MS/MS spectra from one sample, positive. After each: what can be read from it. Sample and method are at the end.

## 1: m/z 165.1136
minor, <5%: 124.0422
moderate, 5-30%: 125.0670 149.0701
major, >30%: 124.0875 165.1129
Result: Ion formula C8H13N4+; adduct and structure open. Eluted at 9.4 min.
Peak formulas, by exact mass: 124.0875 C6H10N3+ (loss of C2H3N); 165.1129 C8H13N4+ (precursor)

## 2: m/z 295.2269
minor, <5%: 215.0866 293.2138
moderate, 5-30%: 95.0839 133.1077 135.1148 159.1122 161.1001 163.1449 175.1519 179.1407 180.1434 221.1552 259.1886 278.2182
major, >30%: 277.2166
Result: Likely formula C18H30O3 ([M+H]+, ion C18H31O3+). Eluted at 6.1 min.
Peak formulas, by exact mass: 277.2166 C18H29O2+ (loss of H2O)

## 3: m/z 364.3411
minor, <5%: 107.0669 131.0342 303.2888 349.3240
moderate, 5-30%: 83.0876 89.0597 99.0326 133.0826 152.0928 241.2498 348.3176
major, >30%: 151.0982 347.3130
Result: Likely formula C20H42O4 ([M+NH4]+, ion C20H46NO4+). Class: Organooxygen compounds. Eluted at 7.3 min.
Peak formulas, by exact mass: 152.0928 C5H14NO4+; 303.2888 C18H39O3+ (loss of C2H7NO); 347.3130 C20H43O4+ (loss of NH3)
Structure candidates for C20H42O4 [M+NH4]+, most likely first: 0.47 2-[2-(2-tetradecoxyethoxy)ethoxy]ethanol, CCCCCCCCCCCCCCOCCOCCOCCO; 0.53 other

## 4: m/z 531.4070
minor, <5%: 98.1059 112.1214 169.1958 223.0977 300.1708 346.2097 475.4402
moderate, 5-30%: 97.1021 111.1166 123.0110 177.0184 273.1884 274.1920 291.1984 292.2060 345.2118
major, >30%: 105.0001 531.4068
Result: [M+H]+ of C30H58O5S: CCCCCCCCCCCCOC(=O)CCSCCC(=O)OCCCCCCC(O)CCCCC, or an isomer much like it. Class: Carboxylic acids and derivatives. Eluted at 8.9 min.
Peak formulas, by exact mass: 97.1021 C7H13+; 105.0001 C3H5O2S+; 111.1166 C8H15+; 123.0110 C3H7O3S+; 169.1958 C12H25+; 273.1884 C15H29O2S+; 291.1984 C15H31O3S+; 531.4068 C30H59O5S+ (precursor)
Structure candidates for C30H58O5S [M+H]+, most likely first: 0.21 Didodecyl 3,3'-sulphinylbispropionate, CCCCCCCCCCCCOC(=O)CC[S+]([O-])CCC(=O)OCCCCCCCCCCCC; 0.12 CCCCCCCCCCCCOC(=O)CCSCCC(=O)OCCCCCCC(O)CCCCC; 0.67 other

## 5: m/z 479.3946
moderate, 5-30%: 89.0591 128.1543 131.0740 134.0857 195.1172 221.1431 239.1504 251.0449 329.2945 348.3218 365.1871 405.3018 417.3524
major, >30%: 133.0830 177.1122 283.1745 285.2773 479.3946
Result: Likely formula C26H54O7 ([M+H]+, ion C26H55O7+). Class: Organooxygen compounds. Eluted at 7.2 min.
Peak formulas, by exact mass: 239.1504 C10H23O6+; 283.1745 C12H27O7+ (loss of C14H28); 285.2773 C18H37O2+ (loss of C8H18O5); 479.3946 C26H55O7+ (precursor)
Structure candidates for C26H54O7 [M+H]+, most likely first: 0.38 3,6,9,12,15,18-Hexaoxadotriacontan-1-ol, CCCCCCCCCCCCCCOCCOCCOCCOCCOCCOCCO; 0.04 CC(C)(C)OCCCCCCCCCCCCOCCOCCOCCOCCOCCO; 0.04 CCCCCCCCCCCCCCC(O)COCCOCCOCCOCCOCCO; 0.03 CCCCCCCCCCOCCOCCOCCOCCOCCOCCCCCCO; 0.51 other

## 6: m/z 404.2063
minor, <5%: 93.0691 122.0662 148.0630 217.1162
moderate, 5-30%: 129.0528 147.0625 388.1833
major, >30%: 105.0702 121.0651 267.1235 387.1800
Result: Likely formula C22H26O6 ([M+NH4]+, ion C22H30NO6+). Eluted at 4.8 min.
Peak formulas, by exact mass: 93.0691 C7H9+; 105.0702 C8H9+; 121.0651 C8H9O+; 267.1235 C14H19O5+ (loss of C8H11NO); 387.1800 C22H27O6+ (loss of NH3)
Structure candidates for C22H26O6 [M+NH4]+, most likely first: 0.47 Cc1ccc(C2OC3COC(c4ccc(C)cc4)OC3C(C(O)CO)O2)cc1; 0.06 Cc1cccc(C2OC3COC(c4cccc(C)c4)OC3C(C(O)CO)O2)c1; 0.05 Cc1ccccc1C1OC2COC(c3ccccc3C)OC2C(C(O)CO)O1; 0.04 Cc1ccc(C2OCC(C3OC(c4ccc(C)cc4)OC3C(O)CO)O2)cc1; 0.38 other

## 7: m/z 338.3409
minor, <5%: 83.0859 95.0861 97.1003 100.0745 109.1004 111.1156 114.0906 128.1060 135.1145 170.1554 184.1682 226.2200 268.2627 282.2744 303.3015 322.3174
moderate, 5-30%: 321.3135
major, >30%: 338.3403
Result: Ion formula C22H44NO+; adduct and structure open. Class: Fatty Acyls. Eluted at 8.3 min.
Peak formulas, by exact mass: 83.0859 C6H11+; 95.0861 C7H11+; 97.1003 C7H13+; 100.0745 C5H10NO+; 109.1004 C8H13+; 111.1156 C8H15+; 114.0906 C6H12NO+; 128.1060 C7H14NO+; 184.1682 C11H22NO+ (loss of C11H22); 268.2627 C17H34NO+ (loss of C5H10); 321.3135 C22H41O+ (loss of NH3); 338.3403 C22H44NO+ (precursor)

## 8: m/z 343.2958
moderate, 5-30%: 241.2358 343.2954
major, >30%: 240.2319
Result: Ion formula C19H39N2O3+; adduct and structure open. Class: Carboxylic acids and derivatives. Eluted at 4.7 min.
Peak formulas, by exact mass: 240.2319 C15H30NO+ (loss of C4H9NO2); 343.2954 C19H39N2O3+ (precursor)

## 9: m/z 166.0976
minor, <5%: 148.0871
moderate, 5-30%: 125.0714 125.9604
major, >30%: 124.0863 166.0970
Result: Likely formula C8H11N3O ([M+H]+, ion C8H12N3O+). Eluted at 8.4 min.
Peak formulas, by exact mass: 124.0863 C6H10N3+ (loss of C2H2O); 125.0714 C6H9N2O+ (loss of C2H3N); 148.0871 C8H10N3+ (loss of H2O); 166.0970 C8H12N3O+ (precursor)

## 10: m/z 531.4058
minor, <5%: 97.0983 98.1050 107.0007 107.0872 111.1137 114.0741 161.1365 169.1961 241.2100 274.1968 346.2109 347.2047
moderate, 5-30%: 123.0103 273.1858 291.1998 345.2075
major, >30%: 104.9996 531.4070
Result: [M+H]+ of C30H58O5S; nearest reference C(CC(=O)OCCCCCCCCCCCC)SCCC(=O)OCCCCCCC(O)CCCCC, or a close isomer. Chain, branch and double-bond positions are not determined. Class: Organic acids and derivatives > Carboxylic acids and derivatives. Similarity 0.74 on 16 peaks. Eluted at 8.9 min.
Peak formulas, by exact mass: 104.9996 C3H5O2S+; 123.0103 C3H7O3S+; 169.1961 C12H25+; 273.1858 C18H25O2+; 291.1998 C15H31O3S+; 345.2075 C18H33O4S+ (loss of C12H26O); 531.4070 C30H59O5S+ (precursor)

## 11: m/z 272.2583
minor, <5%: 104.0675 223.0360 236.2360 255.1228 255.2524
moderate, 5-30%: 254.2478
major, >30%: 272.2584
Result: Likely formula C16H33NO2 ([M+H]+, ion C16H34NO2+). Eluted at 4.9 min.
Peak formulas, by exact mass: 236.2360 C16H30N+ (loss of 2 H2O); 254.2478 C16H32NO+ (loss of H2O); 272.2584 C16H34NO2+ (precursor)

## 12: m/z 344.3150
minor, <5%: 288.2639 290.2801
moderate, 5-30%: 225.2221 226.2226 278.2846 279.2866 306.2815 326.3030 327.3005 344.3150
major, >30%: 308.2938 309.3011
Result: Likely formula C20H41NO3 ([M+H]+, ion C20H42NO3+). Eluted at 5.4 min.
Peak formulas, by exact mass: 225.2221 C15H29O+ (loss of C5H13NO2); 278.2846 C19H36N+ (loss of CH6O3); 308.2938 C20H38NO+ (loss of 2 H2O); 326.3030 C20H40NO2+ (loss of H2O); 344.3150 C20H42NO3+ (precursor)

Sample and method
Source: Homo sapiens
Acquired on: maXis
Preparation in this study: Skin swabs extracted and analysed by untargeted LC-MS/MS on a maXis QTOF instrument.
Material: skin swab
Clinical group: healthy
Study: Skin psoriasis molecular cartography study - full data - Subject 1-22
